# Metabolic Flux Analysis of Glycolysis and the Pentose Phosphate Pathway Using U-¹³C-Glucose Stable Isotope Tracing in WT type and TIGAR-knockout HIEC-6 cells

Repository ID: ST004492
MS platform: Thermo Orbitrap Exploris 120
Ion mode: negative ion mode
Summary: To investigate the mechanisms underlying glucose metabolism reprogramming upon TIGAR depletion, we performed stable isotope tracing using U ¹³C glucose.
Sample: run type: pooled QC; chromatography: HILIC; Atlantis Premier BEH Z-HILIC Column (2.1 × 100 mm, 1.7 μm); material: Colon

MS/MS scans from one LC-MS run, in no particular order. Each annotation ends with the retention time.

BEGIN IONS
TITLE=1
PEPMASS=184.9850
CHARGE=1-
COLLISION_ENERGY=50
78.959 100 O3P-
96.970 86 H2O4P-
118.993 32
184.984 33 precursor
END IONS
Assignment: Ion C3H6O7P-, likely [M-H]- of C3H7O7P; structure open. Estimated probability 0.98. RT 5.7 min.
Candidates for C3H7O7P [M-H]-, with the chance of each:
0.26 3-phosphoglyceric acid, O=C(O)C(O)COP(=O)(O)O
0.26 2-phosphoglyceric acid, O=C(O)C(CO)OP(=O)(O)O
0.07 phosphono 2,3-dihydroxypropanoate, O=C(OP(=O)(O)O)C(O)CO
0.41 something else

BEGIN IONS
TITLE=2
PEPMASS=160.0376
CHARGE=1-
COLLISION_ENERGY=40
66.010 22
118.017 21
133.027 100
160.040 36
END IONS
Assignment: Ion C5H2N7-, likely [M-H]- of C5H3N7; structure open. Estimated probability 0.99. RT 9.5 min.
Candidates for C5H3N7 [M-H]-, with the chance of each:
0.13 N#CNc1nc(N)nc(C#N)n1 (in silico)
0.06 [4-(cyanoamino)-1,3,5-triazin-2-yl]cyanamide, N#CNc1ncnc(NC#N)n1
0.04 N#Cc1nnc2ncnn2c1N
0.03 N#Cc1nc(-n2cnnc2)n[nH]1 (in silico)
0.74 something else

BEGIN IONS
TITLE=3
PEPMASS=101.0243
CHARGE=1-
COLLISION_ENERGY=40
59.014 84 C2H3O2-
69.998 63
73.030 100 C3H5O2-
101.024 84 precursor
END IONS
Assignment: Composition C4H5O3-; not identified further. Possibly formed in the source. Estimated probability 0.98. RT 6.5 min.

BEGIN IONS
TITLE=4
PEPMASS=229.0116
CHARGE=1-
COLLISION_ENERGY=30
78.959 45 O3P-
96.970 100 H2O4P-
138.980 11 C2H4O5P-
201.071 26
202.079 50
202.103 3
203.087 50
229.012 11 precursor
END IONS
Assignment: Ion C5H10O8P-, likely [M-H]- of C5H11O8P; structure open. Estimated probability 0.99. RT 5.7 min.
Candidates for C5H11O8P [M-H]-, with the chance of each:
0.30 Ribose-5-phosphate, O=CC(O)C(O)C(O)COP(=O)(O)O
0.11 Ribose 5-phosphate, O=P(O)(O)OCC1OC(O)C(O)C1O
0.59 something else

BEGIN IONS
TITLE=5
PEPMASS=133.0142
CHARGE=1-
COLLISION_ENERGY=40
71.014 62 C3H3O2-
72.993 18 C2HO3-
89.024 6 C3H5O3-
89.044 5
97.932 3
100.933 2
115.004 100 C4H3O4-
115.921 7
133.014 57 precursor
END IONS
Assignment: Composition C4H5O5-; not identified further. Estimated probability 1.00. RT 6.0 min.

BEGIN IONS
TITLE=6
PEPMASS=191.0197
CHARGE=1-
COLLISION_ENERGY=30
57.035 7 C3H5O-
59.014 4
85.030 28 C4H5O2-
87.009 40 C3H3O3-
111.009 100 C5H3O3-
129.020 6 C5H5O4-
131.973 6
173.009 3 C6H5O6-
183.971 5
191.020 27 precursor
END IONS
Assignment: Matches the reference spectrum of Citric acid. Formula C6H8O7, ion [M-H]-, structure O=C(O)CC(O)(CC(=O)O)C(=O)O. RT 5.3 min.

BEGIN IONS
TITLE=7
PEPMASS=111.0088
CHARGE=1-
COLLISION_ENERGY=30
67.019 51 C4H3O-
68.025 16
78.959 18
107.859 9
111.009 100 precursor
END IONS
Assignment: Ion C5H3O3-, likely [M-H]- of C5H4O3; structure open. Estimated probability 0.98. RT 5.3 min.
Candidates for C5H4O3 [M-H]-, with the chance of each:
0.36 3-Furoic acid, O=C(O)c1ccoc1
0.06 2-Furoic acid, O=C(O)c1ccco1
0.58 something else

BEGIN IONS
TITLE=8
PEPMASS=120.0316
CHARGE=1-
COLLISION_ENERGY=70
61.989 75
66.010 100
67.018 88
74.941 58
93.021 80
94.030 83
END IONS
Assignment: Composition C4H2N5-; not identified further. Estimated probability 0.93. RT 7.2 min.

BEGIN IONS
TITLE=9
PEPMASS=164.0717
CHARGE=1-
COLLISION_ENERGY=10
52.986 14
74.092 17
147.045 33 C9H7O2-
164.072 100 precursor
END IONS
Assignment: Ion C9H10NO2-, likely [M-H]- of C9H11NO2; structure open. Estimated probability 0.90. RT 6.1 min.
Candidates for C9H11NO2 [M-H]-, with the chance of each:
0.06 4-(2-aminocyclopropyl)benzene-1,3-diol, NC1CC1c1ccc(O)cc1O
0.04 Phenylalanine, NC(Cc1ccccc1)C(=O)O
0.90 something else

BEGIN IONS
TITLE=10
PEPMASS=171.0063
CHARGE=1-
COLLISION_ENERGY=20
66.010 6
78.959 100 O3P-
96.970 8 H2O4P-
171.006 56 precursor
END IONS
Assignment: Composition C3H8O6P-; not identified further. Possibly formed in the source. Estimated probability 1.00. RT 5.5 min.

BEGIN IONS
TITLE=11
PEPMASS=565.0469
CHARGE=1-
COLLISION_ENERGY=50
78.959 100 O3P-
96.970 30 H2O4P-
111.020 9 C4H3N2O2-
158.926 14
201.072 5
202.079 12
203.087 11
241.012 8 C6H10O8P-
323.029 42 C9H12N2O9P-
384.985 7 C9H11N2O11P2-
END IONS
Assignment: [M-H]-, C15H24N2O17P2, c1(=O)ccn(C2OC(COP(=O)(O)OP(=O)(O)OC3OC(CO)C(O)C(O)C3O)C(O)C2O)c(=O)[nH]1, Uridine diphosphate glucose [level 2] Isomers are not excluded. RT 5.8 min.

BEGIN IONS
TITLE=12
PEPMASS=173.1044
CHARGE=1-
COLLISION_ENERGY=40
114.056 1
131.083 100 C5H11N2O2-
154.948 14
156.078 3
173.105 10 precursor
END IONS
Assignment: Best structure, with high confidence: Arginine, NC(N)=NCCCC(N)C(=O)O (C6H14N4O2, [M-H]-). Estimated probability 0.92. RT 6.8 min.
Candidates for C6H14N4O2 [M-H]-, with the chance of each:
0.92 Arginine, NC(N)=NCCCC(N)C(=O)O
0.08 something else

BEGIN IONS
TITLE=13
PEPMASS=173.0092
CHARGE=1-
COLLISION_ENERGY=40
67.019 8 C4H3O-
72.993 6 C2HO3-
85.030 18 C4H5O2-
96.996 3
104.015 5
111.009 100 C5H3O3-
127.167 4
154.948 14
154.999 12
173.009 10 precursor
END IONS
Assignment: Ion C6H5O6-, likely [M-H]- of C6H6O6; structure open. Likely class: Carboxylic acids and derivatives. Estimated probability 0.92. RT 5.3 min.
Candidates, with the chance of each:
0.09 4-hydroxy-2,6-dioxooxane-4-carboxylic acid, O=C1CC(O)(C(=O)O)CC(=O)O1 as [M-H]- (in silico)
0.08 Citric acid, O=C(O)CC(O)(CC(=O)O)C(=O)O as [M-H-H2O]-
0.08 5-oxooxolane-2,3-dicarboxylic acid, O=C1CC(C(=O)O)C(C(=O)O)O1 as [M-H]-
0.07 Aconitic acid, O=C(O)C=C(CC(=O)O)C(=O)O as [M-H]-
0.03 2-(3-hydroxy-2,5-dioxooxolan-3-yl)acetic acid, O=C(O)CC1(O)CC(=O)OC1=O as [M-H]- (in silico)
0.65 something else

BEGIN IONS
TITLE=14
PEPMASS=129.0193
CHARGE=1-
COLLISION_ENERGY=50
63.980 38
67.013 48
85.030 100 C4H5O2-
END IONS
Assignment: Ion C5H5O4-, likely [M-H]- of C5H6O4; structure open. Estimated probability 0.97. RT 5.9 min.
Candidates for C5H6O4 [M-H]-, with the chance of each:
0.30 Itaconic acid, C=C(CC(=O)O)C(=O)O
0.10 3-(oxiran-2-yl)-3-oxopropanoic acid, O=C(O)CC(=O)C1CO1
0.60 something else

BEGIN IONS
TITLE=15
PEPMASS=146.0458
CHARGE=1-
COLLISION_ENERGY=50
61.989 4
64.007 1
66.010 32
92.013 3
102.056 100 C4H8NO2-
118.016 6
119.024 4
125.000 2
128.035 36 C5H6NO3-
146.047 32 precursor
END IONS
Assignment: Composition C5H8NO4-; not identified further. Likely class: Carboxylic acids and derivatives. Estimated probability 0.98. RT 5.3 min.

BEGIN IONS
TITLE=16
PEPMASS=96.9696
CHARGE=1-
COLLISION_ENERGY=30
78.959 100 O3P-
88.971 2
96.970 68 precursor
END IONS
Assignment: Composition H2O4P-; not identified further. Possibly formed in the source. Estimated probability 0.97. RT 5.6 min.

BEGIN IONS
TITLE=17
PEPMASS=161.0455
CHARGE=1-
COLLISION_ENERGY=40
57.035 100 C3H5O-
59.014 26 C2H3O2-
66.010 7
99.045 68 C5H7O2-
101.024 25 C4H5O3-
116.929 31
118.016 9
118.927 6
145.027 9
161.046 24 precursor
END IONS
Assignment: Composition C6H9O5-; not identified further. Estimated probability 1.00. RT 5.2 min.

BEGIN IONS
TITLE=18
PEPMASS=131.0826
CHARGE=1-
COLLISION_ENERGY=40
83.062 1 C4H7N2-
85.077 1 C4H9N2-
113.072 1 C5H9N2O-
114.056 1 C5H8NO2-
131.083 100 precursor
END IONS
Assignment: Composition C5H11N2O2-; not identified further. Likely class: Carboxylic acids and derivatives. Estimated probability 1.00. RT 6.8 min.

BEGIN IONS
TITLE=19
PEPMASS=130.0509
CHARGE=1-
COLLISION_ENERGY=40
58.030 100 C2H4NO-
66.976 6
88.040 98 C3H6NO2-
130.051 24 precursor
END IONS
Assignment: Composition C5H8NO3-; not identified further. Estimated probability 1.00. RT 5.5 min.

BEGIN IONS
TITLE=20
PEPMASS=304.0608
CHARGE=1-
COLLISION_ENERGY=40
97.041 30 C4H5N2O-
105.997 28 C2H4NO2S-
128.035 100 C5H6NO3-
143.046 13 C5H7N2O3-
175.018 32 C5H7N2O3S-
197.057 13 C8H9N2O4-
201.071 37
202.079 76
203.086 71
304.060 27 precursor
END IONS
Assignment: Ion C10H14N3O6S-, likely [M-H]- of C10H15N3O6S; structure open. Estimated probability 0.95. RT 6.6 min.

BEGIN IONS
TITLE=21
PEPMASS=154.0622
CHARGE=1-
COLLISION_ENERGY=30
90.073 8
93.046 32 C5H5N2-
109.041 11 C5H5N2O-
110.073 11 C5H8N3-
137.036 28 C6H5N2O2-
154.062 100 precursor
END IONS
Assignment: Composition C6H8N3O2-; not identified further. Estimated probability 1.00. RT 6.0 min.

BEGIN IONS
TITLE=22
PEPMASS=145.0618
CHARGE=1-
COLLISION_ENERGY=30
56.948 9
66.010 23
73.041 100 C2H5N2O-
77.905 8
83.050 9
88.040 48 C3H6NO2-
100.925 20
145.062 66 precursor
END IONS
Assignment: Ion C5H9N2O3-, likely [M-H]- of C5H10N2O3; structure open. Estimated probability 0.99. RT 6.0 min.
Candidates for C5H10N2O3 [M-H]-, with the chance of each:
0.13 3-[(2-aminoacetyl)amino]propanoic acid, NCC(=O)NCCC(=O)O
0.07 Glycyl-Alanine, CC(NC(=O)CN)C(=O)O
0.80 something else

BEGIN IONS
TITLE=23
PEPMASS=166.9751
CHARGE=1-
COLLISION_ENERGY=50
68.996 21
78.959 100 O3P-
136.964 10 C2H2O5P-
138.954 9
148.973 15
166.974 14 precursor
END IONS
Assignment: Ion C3H4O6P-, likely [M-H]- of C3H5O6P; structure open. Estimated probability 0.94. RT 5.8 min.
Candidates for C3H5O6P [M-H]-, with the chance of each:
0.30 Phosphoenolpyruvate, C=C(OP(=O)(O)O)C(=O)O
0.05 phosphono 2-oxopropanoate, CC(=O)C(=O)OP(=O)(O)O
0.04 phosphono prop-2-eneperoxoate, C=CC(=O)OOP(=O)(O)O
0.61 something else

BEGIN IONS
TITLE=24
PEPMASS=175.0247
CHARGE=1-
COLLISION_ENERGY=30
59.014 11 C2H3O2-
69.035 26 C4H5O-
78.959 57
87.045 25 C4H7O2-
108.991 17
113.024 17 C5H5O3-
144.963 10
156.945 17
157.014 100 C6H5O5-
175.025 16 precursor
END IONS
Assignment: Ion C6H7O6-, likely [M-H]- of C6H8O6; structure open. Estimated probability 0.96. RT 6.5 min.
Candidates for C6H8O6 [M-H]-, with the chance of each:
0.26 Tricarballylic acid, O=C(O)CC(CC(=O)O)C(=O)O
0.74 something else

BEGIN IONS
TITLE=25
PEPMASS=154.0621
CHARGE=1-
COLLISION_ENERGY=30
71.014 20
72.010 6 C2H2NO2-
81.046 8 C4H5N2-
93.046 28 C5H5N2-
108.057 6 C5H6N3-
110.021 5
110.073 10 C5H8N3-
136.052 10 C6H6N3O-
137.036 26 C6H5N2O2-
154.062 100 precursor
END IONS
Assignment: Tentative: histidine (C6H9N3O2, [M-H]-), NC(Cc1cnc[nH]1)C(=O)O, or a close isomer. RT 5.4 min.

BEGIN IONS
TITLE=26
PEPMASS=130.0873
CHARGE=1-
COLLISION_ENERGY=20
58.030 16 C2H4NO-
88.040 32 C3H6NO2-
121.001 1
130.087 100 precursor
END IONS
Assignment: Composition C6H12NO2-; not identified further. Estimated probability 0.99. RT 5.5 min.
